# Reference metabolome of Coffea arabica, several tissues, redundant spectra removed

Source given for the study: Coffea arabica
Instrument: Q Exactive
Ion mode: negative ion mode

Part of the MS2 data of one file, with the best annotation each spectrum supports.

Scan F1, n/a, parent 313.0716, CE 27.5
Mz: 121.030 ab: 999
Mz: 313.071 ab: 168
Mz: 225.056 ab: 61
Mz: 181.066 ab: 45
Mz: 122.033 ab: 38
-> Likely formula C17H14O6 ([M-H]-, ion C17H13O6-). (p = 0.98).
Peak assignments: 121.030 C7H5O2- loss of C10H8O4; 181.066 C13H9O- loss of C4H4O5; 225.056 C14H9O3- loss of C3H4O3; 313.071 C17H13O6- precursor

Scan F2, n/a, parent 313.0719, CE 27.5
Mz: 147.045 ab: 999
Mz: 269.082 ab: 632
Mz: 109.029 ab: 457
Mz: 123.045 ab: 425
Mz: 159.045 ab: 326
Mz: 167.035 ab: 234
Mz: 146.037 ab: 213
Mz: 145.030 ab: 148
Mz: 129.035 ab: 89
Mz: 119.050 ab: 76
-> Likely formula C17H14O6 ([M-H]-, ion C17H13O6-). (p = 0.88).
Chance of each structure for C17H14O6 [M-H]-: 17% salvianolic acid F, O=C(O)C=Cc1ccc(O)c(O)c1C=Cc1ccc(O)c(O)c1; 8% O=C(O)C1=Cc2ccc(O)c(O)c2CC1c1ccc(O)c(O)c1; 7% O=C1OC(c2ccc(O)c(O)c2)CC1=Cc1ccc(O)c(O)c1; 68% none of these
Peak assignments: 109.029 C6H5O2-; 119.050 C8H7O- loss of C9H6O5; 123.045 C7H7O2- loss of C10H6O4; 129.035 C9H5O- loss of C8H8O5; 145.030 C9H5O2- loss of C8H8O4; 146.037 C9H6O2-•; 147.045 C9H7O2- loss of C8H6O4; 159.045 C10H7O2- loss of C7H6O4; 167.035 C8H7O4- loss of C9H6O2; 269.082 C16H13O4- loss of CO2

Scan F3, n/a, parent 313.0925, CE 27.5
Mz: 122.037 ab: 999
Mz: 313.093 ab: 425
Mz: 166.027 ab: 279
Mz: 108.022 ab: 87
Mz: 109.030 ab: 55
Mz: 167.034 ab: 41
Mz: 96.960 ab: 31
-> Likely formula C14H18O8 ([M-H]-, ion C14H17O8-). (p = 0.81).
Peak assignments: 109.030 C6H5O2-; 122.037 C7H6O2-•; 166.027 C8H6O4-•; 313.093 C14H17O8- precursor

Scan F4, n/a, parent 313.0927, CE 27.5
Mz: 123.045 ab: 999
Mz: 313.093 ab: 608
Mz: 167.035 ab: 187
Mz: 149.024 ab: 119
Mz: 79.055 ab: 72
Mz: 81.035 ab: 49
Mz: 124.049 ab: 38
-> Likely formula C14H18O8 ([M-H]-, ion C14H17O8-). (p = 0.91).
Chance of each structure for C14H18O8 [M-H]-: 21% Cc1cc(OC2OC(C)C(O)C(O)C2O)cc(O)c1C(=O)O (in silico); 79% none of these
Peak assignments: 79.055 C6H7-; 81.035 C5H5O-; 123.045 C7H7O2- loss of C7H10O6; 149.024 C8H5O3- loss of C6H12O5; 167.035 C8H7O4- loss of C6H10O4; 313.093 C14H17O8- precursor

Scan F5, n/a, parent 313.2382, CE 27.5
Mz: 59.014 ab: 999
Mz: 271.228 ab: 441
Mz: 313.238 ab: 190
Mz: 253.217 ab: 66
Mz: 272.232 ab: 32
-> Likely formula C18H34O4 ([M-H]-, ion C18H33O4-). Likely class: Fatty Acyls. (p = 0.99).
Chance of each structure for C18H34O4 [M-H]-: 10% 11-acetyloxyhexadecanoic acid, CCCCCC(CCCCCCCCCC(=O)O)OC(C)=O; 10% 8-acetyloxyhexadecanoic acid, CCCCCCCCC(CCCCCCC(=O)O)OC(C)=O; 8% 7-acetyloxyhexadecanoic acid, CCCCCCCCCC(CCCCCC(=O)O)OC(C)=O; 7% 9-acetyloxyhexadecanoic acid, CCCCCCCC(CCCCCCCC(=O)O)OC(C)=O; 65% none of these
Peak assignments: 59.014 C2H3O2-; 253.217 C16H29O2- loss of C2H4O2; 271.228 C16H31O3- loss of C2H2O; 313.238 C18H33O4- precursor

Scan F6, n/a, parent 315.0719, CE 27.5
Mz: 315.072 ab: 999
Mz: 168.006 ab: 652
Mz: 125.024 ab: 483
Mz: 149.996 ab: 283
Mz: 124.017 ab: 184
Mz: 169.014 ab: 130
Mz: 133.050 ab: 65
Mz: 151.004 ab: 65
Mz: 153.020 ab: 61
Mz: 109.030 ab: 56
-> Likely formula C13H16O9 ([M-H]-, ion C13H15O9-). (p = 0.99).
Peak assignments: 109.030 C6H5O2-; 124.017 C6H4O3-•; 125.024 C6H5O3- loss of C7H10O6; 133.050 C5H9O4- loss of C8H6O5; 153.020 C7H5O4- loss of C6H10O5; 168.006 C7H4O5-•; 169.014 C7H5O5- loss of C6H10O4; 315.072 C13H15O9- precursor

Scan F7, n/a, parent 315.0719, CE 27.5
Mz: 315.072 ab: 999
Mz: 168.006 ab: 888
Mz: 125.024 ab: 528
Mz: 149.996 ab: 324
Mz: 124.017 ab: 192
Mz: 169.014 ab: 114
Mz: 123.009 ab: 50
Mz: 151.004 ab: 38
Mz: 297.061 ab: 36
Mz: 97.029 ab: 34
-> Likely formula C13H16O9 ([M-H]-, ion C13H15O9-). (p = 0.99).
Peak assignments: 124.017 C6H4O3-•; 125.024 C6H5O3- loss of C7H10O6; 168.006 C7H4O5-•; 169.014 C7H5O5- loss of C6H10O4; 297.061 C13H13O8- loss of H2O; 315.072 C13H15O9- precursor

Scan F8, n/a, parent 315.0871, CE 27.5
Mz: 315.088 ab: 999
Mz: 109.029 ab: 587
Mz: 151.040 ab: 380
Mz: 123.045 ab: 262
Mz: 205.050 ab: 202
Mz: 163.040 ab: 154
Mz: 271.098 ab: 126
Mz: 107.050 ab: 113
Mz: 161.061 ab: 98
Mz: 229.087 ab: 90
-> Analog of epicatechin (Oc1cc(O)c2c(c1)OC(c1ccc(O)c(O)c1)C(O)C2); mass difference +26.0157, +C2H2. So [M-H]- of C17H16O6. Probably C2H2 more (two carbons and a double bond); the site is not known. The scaffold is a hypothesis.
Peak assignments: 107.050 C7H7O-; 109.029 C6H5O2-; 123.045 C7H7O2- loss of C10H8O4; 151.040 C8H7O3- loss of C9H8O3; 161.061 C10H9O2- loss of C7H6O4; 163.040 C9H7O3- loss of C8H8O3; 205.050 C11H9O4- loss of C6H6O2; 229.087 C14H13O3- loss of C3H2O3; 271.098 C16H15O4- loss of CO2; 315.088 C17H15O6- precursor

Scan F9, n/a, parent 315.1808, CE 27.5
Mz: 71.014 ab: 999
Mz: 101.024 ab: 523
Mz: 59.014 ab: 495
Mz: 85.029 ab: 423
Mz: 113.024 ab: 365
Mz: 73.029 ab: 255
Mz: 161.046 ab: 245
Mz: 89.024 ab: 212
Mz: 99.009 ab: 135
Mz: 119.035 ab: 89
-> Likely formula C16H28O6 ([M-H]-, ion C16H27O6-). Likely class: Prenol lipids. (p = 0.98).
Chance of each structure for C16H28O6 [M-H]-: 5% CC1=CCC(C(C)(C)OC2OC(CO)C(O)C(O)C2O)CC1; 4% CC1(C)C2CCC1(C)C(OC1OC(CO)C(O)C(O)C1O)C2; 4% Perilloside C, C=C(C)C1CCC(COC2OC(CO)C(O)C(O)C2O)CC1; 4% Geranyl beta-D-glucopyranoside, CC(C)=CCCC(C)=CCOC1OC(CO)C(O)C(O)C1O; 83% none of these
Peak assignments: 59.014 C2H3O2-; 71.014 C3H3O2-; 73.029 C3H5O2-; 85.029 C4H5O2-; 89.024 C3H5O3-; 99.009 C4H3O3-; 101.024 C4H5O3-; 113.024 C5H5O3-; 119.035 C4H7O4- loss of C12H20O2; 161.046 C6H9O5- loss of C10H18O

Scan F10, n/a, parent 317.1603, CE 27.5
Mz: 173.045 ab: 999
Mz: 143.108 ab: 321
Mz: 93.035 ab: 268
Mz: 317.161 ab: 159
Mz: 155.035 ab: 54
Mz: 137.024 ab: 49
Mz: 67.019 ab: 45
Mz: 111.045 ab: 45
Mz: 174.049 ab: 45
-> Composition C15H25O7-; not identified further. Likely class: Organooxygen compounds. (p = 0.95).
Peak assignments: 67.019 C4H3O-; 93.035 C6H5O-; 111.045 C6H7O2-; 137.024 C7H5O3- loss of C8H20O4; 143.108 C8H15O2- loss of C7H10O5; 155.035 C7H7O4- loss of C8H18O3; 173.045 C7H9O5- loss of C8H16O2; 317.161 C15H25O7- precursor

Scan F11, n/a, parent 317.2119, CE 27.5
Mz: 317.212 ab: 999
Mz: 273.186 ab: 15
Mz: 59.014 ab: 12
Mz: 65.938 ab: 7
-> Composition C20H29O3-; not identified further. (p = 0.98).
Peak assignments: 59.014 C2H3O2-; 273.186 C18H25O2- loss of C2H4O; 317.212 C20H29O3- precursor

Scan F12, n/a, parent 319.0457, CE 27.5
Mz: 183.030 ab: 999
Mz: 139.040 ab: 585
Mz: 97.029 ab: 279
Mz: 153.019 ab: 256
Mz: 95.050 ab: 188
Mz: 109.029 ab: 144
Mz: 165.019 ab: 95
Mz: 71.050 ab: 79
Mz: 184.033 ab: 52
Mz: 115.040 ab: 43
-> Likely formula C15H12O8 ([M-H]-, ion C15H11O8-). Likely class: Depsides and depsidones. (p = 1.00).
Peak assignments: 97.029 C5H5O2-; 109.029 C6H5O2-; 139.040 C7H7O3- loss of C8H4O5; 153.019 C7H5O4- loss of C8H6O4; 165.019 C8H5O4- loss of C7H6O4; 183.030 C8H7O5- loss of C7H4O3

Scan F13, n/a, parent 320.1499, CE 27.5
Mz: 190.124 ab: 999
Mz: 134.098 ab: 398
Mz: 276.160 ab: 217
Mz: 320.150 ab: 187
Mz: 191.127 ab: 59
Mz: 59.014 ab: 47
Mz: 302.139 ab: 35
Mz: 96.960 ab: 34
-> Likely formula C17H23NO5 ([M-H]-, ion C17H22NO5-). Likely class: Carboxylic acids and derivatives. (p = 0.99).
Peak assignments: 59.014 C2H3O2-; 134.098 C9H12N- loss of C8H10O5; 190.124 C12H16NO- loss of C5H6O4; 320.150 C17H22NO5- precursor

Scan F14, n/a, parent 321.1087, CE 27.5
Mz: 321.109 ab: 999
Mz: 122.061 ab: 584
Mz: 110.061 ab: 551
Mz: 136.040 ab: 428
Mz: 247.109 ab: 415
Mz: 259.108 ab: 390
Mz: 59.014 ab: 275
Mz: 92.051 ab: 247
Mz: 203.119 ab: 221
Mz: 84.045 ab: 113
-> Likely formula C15H18N2O6 ([M-H]-, ion C15H17N2O6-). (p = 0.96).
Peak assignments: 59.014 C2H3O2-; 84.045 C4H6NO-; 92.051 C6H6N-; 110.061 C6H8NO-; 122.061 C7H8NO- loss of C8H9NO5; 136.040 C7H6NO2- loss of C8H11NO4; 203.119 C12H15N2O- loss of C3H2O5; 247.109 C13H15N2O3- loss of C2H2O3; 321.109 C15H17N2O6- precursor

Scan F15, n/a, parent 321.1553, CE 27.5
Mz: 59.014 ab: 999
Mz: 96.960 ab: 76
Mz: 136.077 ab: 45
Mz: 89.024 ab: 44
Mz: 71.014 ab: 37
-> Likely formula C14H26O8 ([M-H]-, ion C14H25O8-). (p = 0.71).
Peak assignments: 59.014 C2H3O2-; 89.024 C3H5O3-

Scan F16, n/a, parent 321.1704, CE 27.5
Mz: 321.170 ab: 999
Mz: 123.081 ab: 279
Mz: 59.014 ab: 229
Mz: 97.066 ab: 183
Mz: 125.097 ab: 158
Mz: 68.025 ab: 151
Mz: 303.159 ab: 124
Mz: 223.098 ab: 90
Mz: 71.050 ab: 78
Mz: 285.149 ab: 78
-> Composition C18H25O5-; not identified further. (p = 0.99).
Peak assignments: 59.014 C2H3O2-; 71.050 C4H7O-; 97.066 C6H9O-; 123.081 C8H11O- loss of C10H14O4; 125.097 C8H13O- loss of C10H12O4; 223.098 C12H15O4- loss of C6H10O; 321.170 C18H25O5- precursor

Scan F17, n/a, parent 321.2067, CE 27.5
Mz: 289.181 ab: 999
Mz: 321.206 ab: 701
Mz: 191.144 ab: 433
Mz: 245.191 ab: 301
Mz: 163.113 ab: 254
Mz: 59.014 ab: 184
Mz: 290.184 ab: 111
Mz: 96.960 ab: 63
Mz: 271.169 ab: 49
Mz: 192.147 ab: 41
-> Likely formula C19H30O4 ([M-H]-, ion C19H29O4-). Likely class: Fatty Acyls. (p = 0.99).
Peak assignments: 59.014 C2H3O2-; 163.113 C11H15O- loss of C8H14O3; 191.144 C13H19O- loss of C6H10O3; 245.191 C17H25O- loss of C2H4O3; 289.181 C18H25O3- loss of CH4O; 321.206 C19H29O4- precursor

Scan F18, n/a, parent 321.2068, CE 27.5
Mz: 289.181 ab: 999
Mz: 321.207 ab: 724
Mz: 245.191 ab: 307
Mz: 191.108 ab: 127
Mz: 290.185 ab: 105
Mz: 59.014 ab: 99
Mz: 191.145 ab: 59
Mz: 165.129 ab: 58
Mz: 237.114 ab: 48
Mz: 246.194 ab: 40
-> Likely formula C19H30O4 ([M-H]-, ion C19H29O4-). (p = 0.98).
Peak assignments: 59.014 C2H3O2-; 165.129 C11H17O- loss of C8H12O3; 191.108 C12H15O2- loss of C7H14O2; 191.145 C13H19O- loss of C6H10O3; 237.114 C13H17O4- loss of C6H12; 245.191 C17H25O- loss of C2H4O3; 289.181 C18H25O3- loss of CH4O; 321.207 C19H29O4- precursor

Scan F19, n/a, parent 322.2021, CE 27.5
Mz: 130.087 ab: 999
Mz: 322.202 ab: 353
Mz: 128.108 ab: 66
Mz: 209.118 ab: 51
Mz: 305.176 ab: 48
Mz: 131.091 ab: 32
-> Composition C18H28NO4-; not identified further. Likely class: Carboxylic acids and derivatives. (p = 1.00).
Peak assignments: 128.108 C7H14NO- loss of C11H14O3; 130.087 C6H12NO2- loss of C12H16O2; 209.118 C12H17O3- loss of C6H11NO; 305.176 C18H25O4- loss of NH3; 322.202 C18H28NO4- precursor

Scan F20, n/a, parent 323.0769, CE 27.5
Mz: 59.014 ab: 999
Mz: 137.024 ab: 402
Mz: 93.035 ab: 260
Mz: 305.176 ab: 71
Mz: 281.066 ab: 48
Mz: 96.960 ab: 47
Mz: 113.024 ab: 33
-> Likely formula C15H16O8 ([M-H]-, ion C15H15O8-). (p = 0.87).
Peak assignments: 59.014 C2H3O2-; 93.035 C6H5O-; 137.024 C7H5O3- loss of C8H10O5
